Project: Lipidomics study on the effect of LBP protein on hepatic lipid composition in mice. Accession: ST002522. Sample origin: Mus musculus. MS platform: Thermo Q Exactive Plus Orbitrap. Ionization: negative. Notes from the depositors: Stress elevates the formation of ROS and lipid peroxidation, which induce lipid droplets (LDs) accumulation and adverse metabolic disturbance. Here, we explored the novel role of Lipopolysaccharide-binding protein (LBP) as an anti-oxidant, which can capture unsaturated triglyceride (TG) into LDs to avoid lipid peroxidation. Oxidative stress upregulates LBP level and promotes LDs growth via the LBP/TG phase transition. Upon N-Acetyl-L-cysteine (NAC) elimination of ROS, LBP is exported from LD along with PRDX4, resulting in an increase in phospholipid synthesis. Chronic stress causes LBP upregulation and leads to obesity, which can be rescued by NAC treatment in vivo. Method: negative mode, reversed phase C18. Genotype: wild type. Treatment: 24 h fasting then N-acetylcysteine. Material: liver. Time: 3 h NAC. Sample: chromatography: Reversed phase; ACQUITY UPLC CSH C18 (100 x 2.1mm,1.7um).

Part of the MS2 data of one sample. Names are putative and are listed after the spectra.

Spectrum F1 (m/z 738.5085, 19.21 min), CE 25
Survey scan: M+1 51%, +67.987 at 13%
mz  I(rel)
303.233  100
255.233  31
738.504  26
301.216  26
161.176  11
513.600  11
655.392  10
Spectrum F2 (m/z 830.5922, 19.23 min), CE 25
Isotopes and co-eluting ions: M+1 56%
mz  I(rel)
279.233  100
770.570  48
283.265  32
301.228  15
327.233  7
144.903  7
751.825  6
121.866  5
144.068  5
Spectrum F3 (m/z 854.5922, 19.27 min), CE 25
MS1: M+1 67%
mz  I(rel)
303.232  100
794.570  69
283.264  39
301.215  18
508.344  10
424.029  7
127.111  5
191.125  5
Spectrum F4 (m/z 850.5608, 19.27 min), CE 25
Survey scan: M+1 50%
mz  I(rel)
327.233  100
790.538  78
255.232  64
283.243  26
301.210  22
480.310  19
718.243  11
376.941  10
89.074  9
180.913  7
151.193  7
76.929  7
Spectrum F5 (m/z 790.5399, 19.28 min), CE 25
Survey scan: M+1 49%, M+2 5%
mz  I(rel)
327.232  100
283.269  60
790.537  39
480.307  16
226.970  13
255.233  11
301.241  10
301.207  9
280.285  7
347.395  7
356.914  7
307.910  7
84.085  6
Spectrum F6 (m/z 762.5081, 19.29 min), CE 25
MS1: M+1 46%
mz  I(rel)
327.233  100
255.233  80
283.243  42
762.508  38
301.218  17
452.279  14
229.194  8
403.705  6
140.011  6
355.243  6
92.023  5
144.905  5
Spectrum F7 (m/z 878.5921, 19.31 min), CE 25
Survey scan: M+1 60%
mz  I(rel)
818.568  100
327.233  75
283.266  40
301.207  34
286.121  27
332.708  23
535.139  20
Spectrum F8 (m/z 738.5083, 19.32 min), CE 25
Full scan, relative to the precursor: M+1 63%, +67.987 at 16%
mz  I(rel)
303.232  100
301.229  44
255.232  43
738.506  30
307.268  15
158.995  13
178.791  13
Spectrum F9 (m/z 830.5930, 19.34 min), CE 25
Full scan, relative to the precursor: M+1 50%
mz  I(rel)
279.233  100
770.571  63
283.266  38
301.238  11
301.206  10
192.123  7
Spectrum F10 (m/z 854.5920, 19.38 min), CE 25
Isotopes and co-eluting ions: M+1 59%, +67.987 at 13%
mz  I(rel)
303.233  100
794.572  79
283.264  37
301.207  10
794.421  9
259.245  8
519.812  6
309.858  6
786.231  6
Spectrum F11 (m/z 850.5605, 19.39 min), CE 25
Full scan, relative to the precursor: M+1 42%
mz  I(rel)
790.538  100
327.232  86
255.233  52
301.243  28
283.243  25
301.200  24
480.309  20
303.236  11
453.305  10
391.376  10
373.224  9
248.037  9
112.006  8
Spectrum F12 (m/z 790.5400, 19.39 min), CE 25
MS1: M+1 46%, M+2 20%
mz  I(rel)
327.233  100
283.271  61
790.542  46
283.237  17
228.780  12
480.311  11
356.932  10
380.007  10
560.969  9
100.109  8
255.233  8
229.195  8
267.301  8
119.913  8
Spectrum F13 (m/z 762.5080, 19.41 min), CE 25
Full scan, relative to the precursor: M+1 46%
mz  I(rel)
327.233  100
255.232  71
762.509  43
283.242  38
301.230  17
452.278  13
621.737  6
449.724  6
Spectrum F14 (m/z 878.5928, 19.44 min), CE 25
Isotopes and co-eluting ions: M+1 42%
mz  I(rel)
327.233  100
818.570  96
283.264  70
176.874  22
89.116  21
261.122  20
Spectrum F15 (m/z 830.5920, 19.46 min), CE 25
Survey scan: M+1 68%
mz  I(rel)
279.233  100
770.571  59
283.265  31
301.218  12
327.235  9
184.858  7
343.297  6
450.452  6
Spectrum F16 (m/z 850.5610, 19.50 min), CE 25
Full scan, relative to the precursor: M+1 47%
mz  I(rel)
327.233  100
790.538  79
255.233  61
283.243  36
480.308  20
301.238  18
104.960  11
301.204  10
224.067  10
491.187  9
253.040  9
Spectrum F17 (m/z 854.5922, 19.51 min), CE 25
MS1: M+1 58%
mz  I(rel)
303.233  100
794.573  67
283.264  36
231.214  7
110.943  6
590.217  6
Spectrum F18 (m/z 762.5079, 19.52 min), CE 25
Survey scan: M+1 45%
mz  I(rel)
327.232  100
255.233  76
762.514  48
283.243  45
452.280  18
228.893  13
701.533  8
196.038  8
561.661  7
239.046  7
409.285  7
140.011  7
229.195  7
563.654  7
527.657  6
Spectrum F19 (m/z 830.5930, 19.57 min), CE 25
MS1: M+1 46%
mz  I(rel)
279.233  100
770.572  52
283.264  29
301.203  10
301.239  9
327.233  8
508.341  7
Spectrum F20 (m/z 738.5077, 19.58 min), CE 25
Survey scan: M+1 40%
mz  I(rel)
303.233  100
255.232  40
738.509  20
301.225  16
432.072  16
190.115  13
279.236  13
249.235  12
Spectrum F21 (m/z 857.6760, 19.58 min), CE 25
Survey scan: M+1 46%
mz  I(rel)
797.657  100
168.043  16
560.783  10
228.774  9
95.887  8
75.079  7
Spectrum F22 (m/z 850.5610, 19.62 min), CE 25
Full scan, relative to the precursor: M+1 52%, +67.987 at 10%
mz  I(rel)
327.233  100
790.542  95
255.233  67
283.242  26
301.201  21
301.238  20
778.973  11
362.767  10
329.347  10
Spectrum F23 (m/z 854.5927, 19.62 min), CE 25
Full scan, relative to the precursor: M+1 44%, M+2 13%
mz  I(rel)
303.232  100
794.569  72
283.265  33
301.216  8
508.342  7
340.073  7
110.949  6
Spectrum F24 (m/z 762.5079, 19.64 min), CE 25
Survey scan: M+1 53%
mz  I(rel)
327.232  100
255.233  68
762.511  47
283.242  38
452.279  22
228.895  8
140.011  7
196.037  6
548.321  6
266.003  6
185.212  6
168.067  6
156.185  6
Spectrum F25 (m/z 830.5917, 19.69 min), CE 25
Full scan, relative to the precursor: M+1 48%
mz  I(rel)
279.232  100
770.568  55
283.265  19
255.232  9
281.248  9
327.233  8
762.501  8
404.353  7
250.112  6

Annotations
F1 (738.5085): C41H73NO8P-; most likely C41H74NO8P as [M-H]-. No structure assigned. Likely class: Glycerophospholipids. Confidence 0.97.
Peaks:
  m/z 255.233 C16H31O2-
  m/z 303.233 C20H31O2-
  m/z 738.504 precursor
F2 (830.5922): [M+HCOO]- of PC 18:0_18:2, C44H84NO8P (rule-based lipid annotation).
Peaks:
  m/z 279.233 C18H31O2-
  m/z 283.265 C18H35O2-
  m/z 327.233 C22H31O2-
  m/z 770.570 C43H81NO8P- loss of C2H4O2
F3 (854.5922): [M+HCOO]- of PC 18:0_20:4, C46H84NO8P (rule-based lipid annotation).
Peaks:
  m/z 283.264 C18H35O2-
  m/z 303.232 C20H31O2-
  m/z 794.570 C45H81NO8P- loss of C2H4O2
F4 (850.5608): Lipid: PC 16:0_22:6 (C46H80NO8P, [M+HCOO]-). Chain lengths come from the fragments; sn-positions and double-bond positions are open.
Peaks:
  m/z 255.232 C16H31O2-
  m/z 283.243 C21H31-
  m/z 327.233 C22H31O2-
  m/z 790.538 C45H77NO8P- loss of C2H4O2
F5 (790.5399): C45H77NO8P-; most likely C45H78NO8P as [M-H]-. No structure assigned. Likely class: Glycerophospholipids.
Peaks:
  m/z 255.233 C16H31O2-
  m/z 327.232 C22H31O2-
  m/z 790.537 precursor
F6 (762.5081): Level 3: PE 16:0_22:6 | C43H74NO8P | [M-H]-.
Peaks:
  m/z 140.011 C2H7NO4P-
  m/z 255.233 C16H31O2-
  m/z 283.243 C21H31-
  m/z 327.233 C22H31O2-
  m/z 355.243 C27H31-
  m/z 762.508 precursor
F7 (878.5921): Lipid PC 40:6 (C48H84NO8P, [M+HCOO]-); chains and positions are not fixed. Confidence 0.95.
Peaks:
  m/z 286.121 C13H21NO4P-
  m/z 327.233 C22H31O2-
  m/z 818.568 C47H81NO8P- loss of C2H4O2
F8 (738.5083): C41H73NO8P-; most likely C41H74NO8P as [M-H]-. No structure assigned. Likely class: Glycerophospholipids. Confidence 0.96.
Peaks:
  m/z 255.232 C16H31O2-
  m/z 303.232 C20H31O2-
  m/z 738.506 precursor
F9 (830.5930): PC 18:0_18:2, C44H84NO8P, [M+HCOO]-; phosphatidylcholine by its class-specific fragments. Double-bond positions are not determined.
Peaks:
  m/z 279.233 C18H31O2-
  m/z 301.238 C17H33O4-
  m/z 770.571 C43H81NO8P- loss of C2H4O2
F10 (854.5920): phosphatidylcholine; PC 18:0_20:4; C46H84NO8P; [M+HCOO]-.
Peaks:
  m/z 283.264 C18H35O2-
  m/z 303.233 C20H31O2-
  m/z 794.572 C45H81NO8P- loss of C2H4O2
F11 (850.5605): Fragments are those of a phosphatidylcholine. Mass fits PC 16:0_22:6, C46H80NO8P, as [M+HCOO]-.
Peaks:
  m/z 255.233 C16H31O2-
  m/z 283.243 C21H31-
  m/z 327.232 C22H31O2-
  m/z 373.224 C19H33O7-
  m/z 480.309 C23H47NO7P-
  m/z 790.538 C45H77NO8P- loss of C2H4O2
F12 (790.5400): C45H77NO8P-; most likely C45H78NO8P as [M-H]-. No structure assigned. Likely class: Glycerophospholipids.
Peaks:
  m/z 229.195 C17H25-
  m/z 255.233 C16H31O2-
  m/z 327.233 C22H31O2-
  m/z 480.311 C30H42NO4-
  m/z 790.542 precursor
F13 (762.5080): C43H73NO8P-; most likely C43H74NO8P as [M-H]-. No structure assigned. Likely class: Glycerophospholipids. Confidence 0.99.
Peaks:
  m/z 255.232 C16H31O2-
  m/z 283.242 C21H31-
  m/z 327.233 C22H31O2-
  m/z 452.278 C21H43NO7P-
  m/z 762.509 precursor
F14 (878.5928): Level 3: PC 18:0_22:6 | C48H84NO8P | [M+HCOO]-. Chain lengths come from the fragments; sn-positions and double-bond positions are open.
Peaks:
  m/z 283.264 C18H35O2-
  m/z 327.233 C22H31O2-
  m/z 818.570 C47H81NO8P- loss of C2H4O2
F15 (830.5920): phosphatidylcholine; PC 18:0_18:2; C44H84NO8P; [M+HCOO]-.
Peaks:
  m/z 279.233 C18H31O2-
  m/z 770.571 C43H81NO8P- loss of C2H4O2
F16 (850.5610): Head-group and chain ions give phosphatidylcholine: PC 16:0_22:6, C46H80NO8P, [M+HCOO]-.
Peaks:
  m/z 255.233 C16H31O2-
  m/z 283.243 C21H31-
  m/z 301.204 C19H27NO2-•
  m/z 301.238 C17H33O4-
  m/z 327.233 C22H31O2-
  m/z 480.308 C23H47NO7P-
  m/z 790.538 C45H77NO8P- loss of C2H4O2
F17 (854.5922): Fragments are those of a phosphatidylcholine. Mass fits PC 18:0_20:4, C46H84NO8P, as [M+HCOO]-. Chain lengths come from the fragments; sn-positions and double-bond positions are open.
Peaks:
  m/z 283.264 C18H35O2-
  m/z 303.233 C20H31O2-
F18 (762.5079): Head-group and chain ions give phosphatidylethanolamine: PE 16:0_22:6, C43H74NO8P, [M-H]-.
Peaks:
  m/z 140.011 C2H7NO4P-
  m/z 196.038 C5H11NO5P-
  m/z 229.195 C17H25-
  m/z 255.233 C16H31O2-
  m/z 283.243 C21H31-
  m/z 327.232 C22H31O2-
  m/z 452.280 C28H38NO4-
  m/z 762.514 precursor
F19 (830.5930): Lipid: PC 18:0_18:2 (C44H84NO8P, [M+HCOO]-).
Peaks:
  m/z 279.233 C18H31O2-
  m/z 283.264 C18H35O2-
  m/z 301.239 C17H33O4-
  m/z 327.233 C22H31O2-
  m/z 508.341 C25H51NO7P-
F20 (738.5077): C41H73NO8P-; most likely C41H74NO8P as [M-H]-. No structure assigned. Likely class: Glycerophospholipids.
Peaks:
  m/z 255.232 C16H31O2-
  m/z 303.233 C20H31O2-
  m/z 738.509 precursor
F21 (857.6760): SM 42:2;O2, C47H93N2O6P, [M+HCOO]-; sphingomyelin by its class-specific fragments.
Peaks:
  m/z 168.043 C4H11NO4P-
F22 (850.5610): Lipid: PC 16:0_22:6 (C46H80NO8P, [M+HCOO]-).
Peaks:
  m/z 255.233 C16H31O2-
  m/z 283.242 C21H31-
  m/z 301.201 C16H29O5-
  m/z 301.238 C17H33O4-
  m/z 327.233 C22H31O2-
F23 (854.5927): phosphatidylcholine; PC 18:0_20:4; C46H84NO8P; [M+HCOO]-. Double-bond positions are not determined.
Peaks:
  m/z 283.265 C18H35O2-
  m/z 303.232 C20H31O2-
  m/z 508.342 C25H51NO7P-
  m/z 794.569 C45H81NO8P- loss of C2H4O2
F24 (762.5079): phosphatidylethanolamine; PE 16:0_22:6; C43H74NO8P; [M-H]-.
Peaks:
  m/z 140.011 C2H7NO4P-
  m/z 168.067 C8H10NO3-
  m/z 196.037 C5H11NO5P-
  m/z 255.233 C16H31O2-
  m/z 283.242 C21H31-
  m/z 327.232 C22H31O2-
  m/z 452.279 C21H43NO7P-
  m/z 762.511 precursor
F25 (830.5917): phosphatidylcholine; PC 36:2; C44H84NO8P; [M+HCOO]-.
Peaks:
  m/z 255.232 C16H31O2-
  m/z 279.232 C18H31O2-
  m/z 281.248 C18H33O2-
  m/z 327.233 C22H31O2-
  m/z 404.353 C26H46NO2-
  m/z 770.568 C43H81NO8P- loss of C2H4O2
